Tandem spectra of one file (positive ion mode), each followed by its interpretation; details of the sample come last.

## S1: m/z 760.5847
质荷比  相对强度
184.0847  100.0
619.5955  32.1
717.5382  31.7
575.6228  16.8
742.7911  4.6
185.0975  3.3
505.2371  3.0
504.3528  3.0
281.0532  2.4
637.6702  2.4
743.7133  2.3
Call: Composition C42H83NO8P+; not identified further. Likely class: Glycerophospholipids. Elutes at 51.5 min.

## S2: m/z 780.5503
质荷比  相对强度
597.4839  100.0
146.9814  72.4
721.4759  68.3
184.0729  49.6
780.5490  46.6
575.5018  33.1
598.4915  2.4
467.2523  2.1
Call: Fragments: 721.4759 C39H71NaO8P+, 146.9814 C2H5NaO4P+. C42H80NNaO8P+; most likely C42H80NO8P as [M+Na]+. No structure assigned. Likely class: Glycerophospholipids. Elutes at 53.3 min.

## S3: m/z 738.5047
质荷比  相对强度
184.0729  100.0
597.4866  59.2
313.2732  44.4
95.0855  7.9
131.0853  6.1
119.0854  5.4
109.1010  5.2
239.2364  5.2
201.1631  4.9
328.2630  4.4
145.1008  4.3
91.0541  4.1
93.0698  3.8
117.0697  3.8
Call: Fragments: 313.2732 C19H37O3+, 184.0729 C5H15NO4P+. Composition C41H73NO8P+; not identified further. Likely class: Glycerophospholipids. Elutes at 51.4 min.

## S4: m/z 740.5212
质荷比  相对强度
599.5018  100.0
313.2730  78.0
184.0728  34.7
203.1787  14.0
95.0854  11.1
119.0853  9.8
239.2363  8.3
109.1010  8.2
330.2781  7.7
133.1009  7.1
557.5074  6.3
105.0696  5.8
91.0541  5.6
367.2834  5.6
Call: Fragments: 599.5018 C39H67O4+, 313.2730 C19H37O3+. Composition C41H75NO8P+; not identified further. Likely class: Glycerophospholipids. Elutes at 53.5 min.

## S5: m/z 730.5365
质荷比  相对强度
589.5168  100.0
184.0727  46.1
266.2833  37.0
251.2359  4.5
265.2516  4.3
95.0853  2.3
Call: Fragment formulas: 589.5168 C38H69O4+, 266.2833 C18H36N+, 265.2516 C18H33O+, 251.2359 C17H31O+, 184.0727 C5H15NO4P+. Composition C40H77NO8P+; not identified further. Likely class: Glycerophospholipids. Elutes at 55.1 min.

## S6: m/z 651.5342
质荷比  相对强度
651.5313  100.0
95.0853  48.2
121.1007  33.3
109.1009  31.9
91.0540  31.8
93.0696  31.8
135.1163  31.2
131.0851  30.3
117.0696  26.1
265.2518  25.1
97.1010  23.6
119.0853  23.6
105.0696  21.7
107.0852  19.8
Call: Main product ions: 121.1007 C9H13+, 95.0853 C7H11+. C43H71O4+; most likely C43H72O5 as [M+H-H2O]+. No structure assigned. Likely class: Glycerolipids. Elutes at 46.6 min.

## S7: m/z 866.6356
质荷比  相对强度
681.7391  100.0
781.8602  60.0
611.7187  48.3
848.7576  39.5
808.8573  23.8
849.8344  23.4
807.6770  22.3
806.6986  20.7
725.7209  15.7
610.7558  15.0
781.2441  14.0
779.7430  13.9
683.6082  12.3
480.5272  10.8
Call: Unassigned. Elutes at 54.5 min.

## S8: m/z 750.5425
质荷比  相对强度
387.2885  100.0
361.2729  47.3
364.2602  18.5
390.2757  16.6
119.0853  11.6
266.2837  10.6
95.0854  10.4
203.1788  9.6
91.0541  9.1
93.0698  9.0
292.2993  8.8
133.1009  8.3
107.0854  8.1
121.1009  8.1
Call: Composition C43H77NO7P+; not identified further. Likely class: Glycerophospholipids. Elutes at 55.9 min.

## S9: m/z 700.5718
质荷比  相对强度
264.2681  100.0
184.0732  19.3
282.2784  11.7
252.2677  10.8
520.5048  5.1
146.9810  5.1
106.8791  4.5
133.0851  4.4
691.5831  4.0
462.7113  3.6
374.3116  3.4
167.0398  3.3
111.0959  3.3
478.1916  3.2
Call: Peaks explained: 282.2784 C18H36NO+, 264.2681 C18H34N+, 252.2677 C17H34N+. Head-group and chain ions give hexosylceramide: HexCer 18:1;O2/16:0, C40H77NO8, [M+H]+. Elutes at 52.3 min.

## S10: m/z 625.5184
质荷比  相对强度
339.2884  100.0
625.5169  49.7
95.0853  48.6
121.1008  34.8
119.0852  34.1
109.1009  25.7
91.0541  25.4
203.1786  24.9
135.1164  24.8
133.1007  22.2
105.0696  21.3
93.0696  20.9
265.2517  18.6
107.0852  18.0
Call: Main product ions: 339.2884 C21H39O3+, 95.0853 C7H11+. C41H69O4+; most likely C41H70O5 as [M+H-H2O]+. No structure assigned. Likely class: Glycerolipids. Elutes at 46.5 min.

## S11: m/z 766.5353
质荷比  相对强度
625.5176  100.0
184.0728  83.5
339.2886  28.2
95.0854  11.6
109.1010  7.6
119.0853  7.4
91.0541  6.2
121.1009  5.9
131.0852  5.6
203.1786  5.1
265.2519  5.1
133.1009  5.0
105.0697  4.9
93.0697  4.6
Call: Fragments: 339.2886 C21H39O3+, 184.0728 C5H15NO4P+, 119.0853 C9H11+, 109.1010 C8H13+, 95.0854 C7H11+, 91.0541 C7H7+. Composition C43H77NO8P+; not identified further. Likely class: Glycerophospholipids. Elutes at 53.9 min.

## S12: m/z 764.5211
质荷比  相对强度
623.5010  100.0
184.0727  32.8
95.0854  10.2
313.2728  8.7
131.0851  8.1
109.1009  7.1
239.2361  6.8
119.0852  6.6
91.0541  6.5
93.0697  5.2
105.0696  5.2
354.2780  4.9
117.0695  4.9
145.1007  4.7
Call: Assigned ions: 313.2728 C19H37O3+, 184.0727 C5H15NO4P+, 95.0854 C7H11+. Composition C43H75NO8P+; not identified further. Likely class: Glycerophospholipids. Elutes at 53.1 min.

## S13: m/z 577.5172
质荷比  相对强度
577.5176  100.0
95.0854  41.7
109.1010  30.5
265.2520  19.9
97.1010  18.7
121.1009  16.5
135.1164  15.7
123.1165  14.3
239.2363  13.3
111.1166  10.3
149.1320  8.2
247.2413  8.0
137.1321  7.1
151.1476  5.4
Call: Assigned ions: 265.2520 C18H33O+, 135.1164 C10H15+, 121.1009 C9H13+, 109.1010 C8H13+, 97.1010 C7H13+, 95.0854 C7H11+. Composition C37H69O4+; not identified further. Likely class: Glycerolipids. Elutes at 56.1 min.

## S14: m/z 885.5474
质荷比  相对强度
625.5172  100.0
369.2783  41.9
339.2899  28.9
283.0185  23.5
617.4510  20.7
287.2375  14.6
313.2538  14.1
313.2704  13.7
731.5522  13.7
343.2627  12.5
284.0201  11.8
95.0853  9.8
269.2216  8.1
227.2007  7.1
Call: Peaks explained: 617.4510 C34H66O7P+, 369.2783 C25H37O2+, 343.2627 C23H35O2+, 339.2899 C21H39O3+, 313.2538 C22H33O+, 287.2375 C20H31O+. C47H82O13P+; most likely C47H81O13P as [M+H]+. No structure assigned. Likely class: Glycerophospholipids. Elutes at 45.7 min.

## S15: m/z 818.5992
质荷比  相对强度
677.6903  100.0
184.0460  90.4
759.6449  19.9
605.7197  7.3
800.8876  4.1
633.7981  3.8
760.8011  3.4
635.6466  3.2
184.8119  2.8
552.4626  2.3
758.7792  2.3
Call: Unknown. Elutes at 55.6 min.

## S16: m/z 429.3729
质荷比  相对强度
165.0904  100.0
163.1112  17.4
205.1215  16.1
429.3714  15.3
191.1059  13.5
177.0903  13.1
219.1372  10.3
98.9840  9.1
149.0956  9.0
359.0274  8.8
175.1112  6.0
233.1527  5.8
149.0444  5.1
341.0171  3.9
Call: Assigned ions: 205.1215 C13H17O2+, 165.0904 C10H13O2+, 163.1112 C11H15O+. Composition C29H49O2+; not identified further. Likely class: Prenol lipids. Elutes at 46.4 min.

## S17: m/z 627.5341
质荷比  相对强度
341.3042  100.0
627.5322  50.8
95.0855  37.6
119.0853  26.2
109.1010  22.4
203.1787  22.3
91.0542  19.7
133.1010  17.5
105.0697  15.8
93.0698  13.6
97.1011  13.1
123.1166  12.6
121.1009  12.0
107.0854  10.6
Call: Assigned ions: 341.3042 C21H41O3+, 119.0853 C9H11+, 109.1010 C8H13+, 95.0855 C7H11+. C41H71O4+; most likely C41H72O5 as [M+H-H2O]+. No structure assigned. Likely class: Glycerolipids. Elutes at 50.0 min.

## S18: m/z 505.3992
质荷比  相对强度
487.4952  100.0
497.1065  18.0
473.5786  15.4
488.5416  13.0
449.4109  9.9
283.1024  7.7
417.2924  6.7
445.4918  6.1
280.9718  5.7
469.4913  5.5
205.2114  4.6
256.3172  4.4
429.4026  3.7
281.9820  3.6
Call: Unassigned. Elutes at 52.4 min.

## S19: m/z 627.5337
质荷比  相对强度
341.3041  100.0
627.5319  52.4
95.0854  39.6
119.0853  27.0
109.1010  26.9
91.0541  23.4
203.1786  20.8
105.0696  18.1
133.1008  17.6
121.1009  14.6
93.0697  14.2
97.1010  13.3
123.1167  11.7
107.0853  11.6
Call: Peaks explained: 341.3041 C21H41O3+, 119.0853 C9H11+, 95.0854 C7H11+. C41H71O4+; most likely C41H72O5 as [M+H-H2O]+. No structure assigned. Likely class: Glycerolipids. Elutes at 51.1 min.

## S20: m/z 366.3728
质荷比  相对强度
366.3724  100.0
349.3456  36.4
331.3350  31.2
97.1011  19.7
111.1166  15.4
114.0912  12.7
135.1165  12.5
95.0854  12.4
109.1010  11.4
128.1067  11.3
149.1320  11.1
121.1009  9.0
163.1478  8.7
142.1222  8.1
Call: Assigned ions: 349.3456 C24H45O+, 331.3350 C24H43+, 135.1165 C10H15+, 114.0912 C6H12NO+, 111.1166 C8H15+, 97.1011 C7H13+. C24H48NO+; most likely C24H47NO as [M+H]+. No structure assigned. Likely class: Fatty Acyls. Elutes at 46.5 min.

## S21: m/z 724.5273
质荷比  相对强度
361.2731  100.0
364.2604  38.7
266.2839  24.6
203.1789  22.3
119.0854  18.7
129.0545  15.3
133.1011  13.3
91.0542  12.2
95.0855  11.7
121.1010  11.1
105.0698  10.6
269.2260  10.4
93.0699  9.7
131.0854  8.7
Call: Assigned ions: 361.2731 C23H37O3+, 266.2839 C18H36N+, 203.1789 C15H23+, 133.1011 C10H13+, 129.0545 C6H9O3+, 119.0854 C9H11+. Composition C41H75NO7P+; not identified further. Likely class: Glycerophospholipids. Elutes at 55.3 min.

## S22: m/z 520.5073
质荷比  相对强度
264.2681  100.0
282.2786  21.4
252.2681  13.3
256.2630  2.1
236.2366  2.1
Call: Peaks explained: 282.2786 C18H36NO+, 264.2681 C18H34N+, 252.2681 C17H34N+. Cer 18:1;O2/16:0, C34H67NO3, [M+H-H2O]+; ceramide by its class-specific fragments. Elutes at 56.0 min.

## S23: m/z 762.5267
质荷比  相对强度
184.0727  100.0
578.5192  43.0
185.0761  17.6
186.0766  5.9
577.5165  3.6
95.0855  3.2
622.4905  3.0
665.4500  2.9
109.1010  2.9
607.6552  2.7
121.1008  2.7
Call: C40H77NO10P+; most likely C40H76NO10P as [M+H]+. No structure assigned. Likely class: Glycerophospholipids. Elutes at 51.0 min.

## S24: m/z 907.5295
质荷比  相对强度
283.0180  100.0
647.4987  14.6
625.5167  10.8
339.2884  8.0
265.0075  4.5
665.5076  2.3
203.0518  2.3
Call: Fragment formulas: 283.0180 C6H13NaO9P+, 265.0075 C6H11NaO8P+. C47H81NaO13P+; most likely C47H81O13P as [M+Na]+. No structure assigned. Likely class: Glycerophospholipids. Elutes at 46.7 min.

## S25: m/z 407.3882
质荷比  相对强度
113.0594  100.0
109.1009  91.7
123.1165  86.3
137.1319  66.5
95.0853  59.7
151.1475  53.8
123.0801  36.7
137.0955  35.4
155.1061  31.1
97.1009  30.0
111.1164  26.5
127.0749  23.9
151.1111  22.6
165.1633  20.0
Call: Peaks explained: 123.1165 C9H15+, 113.0594 C6H9O2+, 109.1009 C8H13+. Composition C27H51O2+; not identified further. Elutes at 46.5 min.

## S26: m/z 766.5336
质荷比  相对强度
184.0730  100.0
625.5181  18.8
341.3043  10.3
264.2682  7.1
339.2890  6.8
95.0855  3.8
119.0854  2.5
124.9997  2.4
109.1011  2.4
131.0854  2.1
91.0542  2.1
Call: Assigned ions: 341.3043 C21H41O3+, 264.2682 C18H34N+, 184.0730 C5H15NO4P+. Composition C43H77NO8P+; not identified further. Likely class: Glycerophospholipids. Elutes at 54.9 min.

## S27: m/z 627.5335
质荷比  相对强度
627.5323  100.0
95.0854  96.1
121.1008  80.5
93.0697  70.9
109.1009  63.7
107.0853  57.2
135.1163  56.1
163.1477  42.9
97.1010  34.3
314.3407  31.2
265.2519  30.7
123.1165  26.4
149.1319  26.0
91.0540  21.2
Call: C41H71O4+; most likely C41H72O5 as [M+H-H2O]+. No structure assigned. Likely class: Glycerolipids. Elutes at 47.9 min.

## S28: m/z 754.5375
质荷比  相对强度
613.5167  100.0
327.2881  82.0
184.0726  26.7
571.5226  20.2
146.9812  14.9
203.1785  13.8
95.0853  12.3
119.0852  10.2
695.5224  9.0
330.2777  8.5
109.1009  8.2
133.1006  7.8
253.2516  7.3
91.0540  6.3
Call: Assigned ions: 613.5167 C40H69O4+, 327.2881 C20H39O3+. Composition C42H77NO8P+; not identified further. Likely class: Glycerophospholipids. Elutes at 55.4 min.

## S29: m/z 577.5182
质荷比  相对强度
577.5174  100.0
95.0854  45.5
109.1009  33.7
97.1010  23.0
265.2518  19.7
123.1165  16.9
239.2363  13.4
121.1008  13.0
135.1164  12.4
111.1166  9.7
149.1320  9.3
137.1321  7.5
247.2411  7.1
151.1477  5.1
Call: Main product ions: 265.2518 C18H33O+, 109.1009 C8H13+, 97.1010 C7H13+, 95.0854 C7H11+. Composition C37H69O4+; not identified further. Likely class: Glycerolipids. Elutes at 48.6 min.

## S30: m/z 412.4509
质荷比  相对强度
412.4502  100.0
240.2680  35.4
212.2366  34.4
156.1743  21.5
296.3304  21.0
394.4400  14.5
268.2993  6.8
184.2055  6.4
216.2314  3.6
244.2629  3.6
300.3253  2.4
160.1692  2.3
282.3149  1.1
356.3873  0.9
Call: C27H58NO+; most likely C27H57NO as [M+H]+. No structure assigned. Likely class: Organonitrogen compounds. Elutes at 53.2 min.

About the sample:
Organism: Homo sapiens
Acquired on: LTQ Orbitrap Velos
Run details: treatment: mock infection (control); time: 12 h; method: lipidomics LC-MS/MS, HSST3 column, positive mode; material: primary lung fibroblasts
Title: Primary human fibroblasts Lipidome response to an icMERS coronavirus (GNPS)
